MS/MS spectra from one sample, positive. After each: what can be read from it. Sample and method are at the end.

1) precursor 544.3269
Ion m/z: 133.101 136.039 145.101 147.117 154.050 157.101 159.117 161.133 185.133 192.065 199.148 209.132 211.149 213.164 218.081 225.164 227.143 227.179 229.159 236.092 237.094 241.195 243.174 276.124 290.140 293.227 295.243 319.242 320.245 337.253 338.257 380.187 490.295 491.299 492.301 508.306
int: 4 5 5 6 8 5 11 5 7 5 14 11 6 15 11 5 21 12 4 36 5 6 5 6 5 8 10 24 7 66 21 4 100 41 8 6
annotation: [C10H13+] [C7H6NO2+] [C11H13+] [C11H15+] [C7H8NO3+] [C12H13+] [C12H15+] [C12H17+] [C14H17+] [C10H10NO3+] [C15H19+] [C16H17+] [C16H19+] [C16H21+] [C12H12NO3+] [C17H21+] [C16H19O+] [C17H23+] [C16H21O+] [C12H14NO4+] - [C18H25+] [C17H23O+] [C15H18NO4+] [C16H20NO4+] [C22H29+] [C22H31+] [C24H31+] - [C24H33O+] - - [C31H40NO4+ (loss of 3 H2O)] - - [C31H42NO5+ (loss of 2 H2O)]
-> Ion C31H46NO7+, likely [M+H]+ of C31H45NO7; structure open. Class: Steroids and steroid derivatives. Confidence 0.99. Eluted at 5.4 min.
Chance of each structure for C31H45NO7 [M+H]+: CC(CCC(=O)Nc1ccc(O)c(C(=O)O)c1)C1CCC2C3C(O)CC4CC(O)CCC4(C)C3CC(O)C12C (in silico) 19%; none of these 81%

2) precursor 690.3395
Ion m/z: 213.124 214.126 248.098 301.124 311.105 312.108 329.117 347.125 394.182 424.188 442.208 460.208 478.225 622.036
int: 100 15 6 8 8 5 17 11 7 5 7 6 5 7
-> No annotation. Eluted at 2.9 min.

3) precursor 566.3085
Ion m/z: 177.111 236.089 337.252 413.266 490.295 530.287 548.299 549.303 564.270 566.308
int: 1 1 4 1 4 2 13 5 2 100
annotation: - [C10H15NNaO4+] - - - - [C31H43NNaO6+ (loss of H2O)] - - [C31H45NNaO7+ (precursor)]
-> Ion C31H45NNaO7+, likely [M+Na]+ of C31H45NO7; structure open. Class: Steroids and steroid derivatives. Confidence 0.92. Eluted at 5.4 min.
Chance of each structure for C31H45NO7 [M+Na]+: CC(CCC(=O)Nc1ccc(O)c(C(=O)O)c1)C1CCC2C3C(O)CC4CC(O)CCC4(C)C3CC(O)C12C (in silico) 17%; CC(CCC(=O)O)C1CCC2C3C(O)CC4CC(O)CC(Cc5ccccc5[N+](=O)[O-])C4(C)C3CC(O)C12C 5%; none of these 78%

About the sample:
Organism: Homo sapiens
Instrument: impact
Study design: Fecal samples from patients with Crohn's disease or ulcerative colitis who underwent surgery (ileocolonic resection or colectomy) were profiled by untargeted LC-MS/MS. The design allows comparison of the two inflammatory bowel disease groups.
Sample metadata: material: feces; treatment: surgery (ileocolonic resection or colectomy); clinical group: ulcerative colitis
Study: SEED Grants - IBD Fecal
